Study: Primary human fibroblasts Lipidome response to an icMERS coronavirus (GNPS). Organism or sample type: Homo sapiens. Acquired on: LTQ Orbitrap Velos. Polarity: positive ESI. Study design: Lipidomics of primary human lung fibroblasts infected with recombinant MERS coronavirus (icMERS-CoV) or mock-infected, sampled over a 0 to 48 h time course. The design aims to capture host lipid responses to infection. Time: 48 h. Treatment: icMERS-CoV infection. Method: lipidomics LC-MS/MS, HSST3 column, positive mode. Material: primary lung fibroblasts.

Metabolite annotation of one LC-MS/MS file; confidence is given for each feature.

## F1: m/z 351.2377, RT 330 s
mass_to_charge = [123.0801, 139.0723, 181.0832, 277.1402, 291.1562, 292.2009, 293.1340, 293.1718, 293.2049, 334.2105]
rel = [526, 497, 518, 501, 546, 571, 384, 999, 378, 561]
label = ["C8H11O+", "", "C8H11N3O2+•", "C14H19N3O3+•", "C15H21N3O3+•", "C16H26N3O2+ loss of C2H5NO", "", "C15H23N3O3+•", "", "C18H28N3O3+ loss of NH3"]
-> Best formula C18H30N4O3 as [M+H]+; not identified further.

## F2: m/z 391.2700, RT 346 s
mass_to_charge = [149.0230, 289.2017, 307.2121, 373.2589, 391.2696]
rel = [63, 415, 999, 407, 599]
label = ["C8H5O3+", "C16H25N4O+", "C16H27N4O2+ loss of C5H8O", "C21H33N4O2+ loss of H2O", "C21H35N4O3+ precursor"]
-> C21H35N4O3+; most likely C21H34N4O3 as [M+H]+. No structure assigned.
Candidates for C21H34N4O3 [M+H]+, with the chance of each: 0.13 CCCCC(=O)Nc1cc(NC(=O)CCCC)c(NC(=O)CCCC)cc1N (in silico) | 0.05 CC(C)(C)C(=O)Nc1cc(NC(=O)C(C)(C)C)c(NC(=O)C(C)(C)C)cc1N (in silico) | 0.82 other

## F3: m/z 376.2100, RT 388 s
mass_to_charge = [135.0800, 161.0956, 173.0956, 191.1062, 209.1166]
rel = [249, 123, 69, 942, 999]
label = ["C9H11O+", "C11H13O+", "C12H13O+", "C12H15O2+ from *C(C)(C)c1ccc(OCC2CO2)cc1", "C12H17O3+ from *C(C)(C)c1ccc(OCC(O)CO)cc1"]
-> [M+NH4]+, C21H26O5, CC(C)(c1ccc(OCC(O)CO)cc1)c1ccc(OCC2CO2)cc1, Bisphenol A (2,3-dihydroxypropyl) glycidyl ether [level 2]
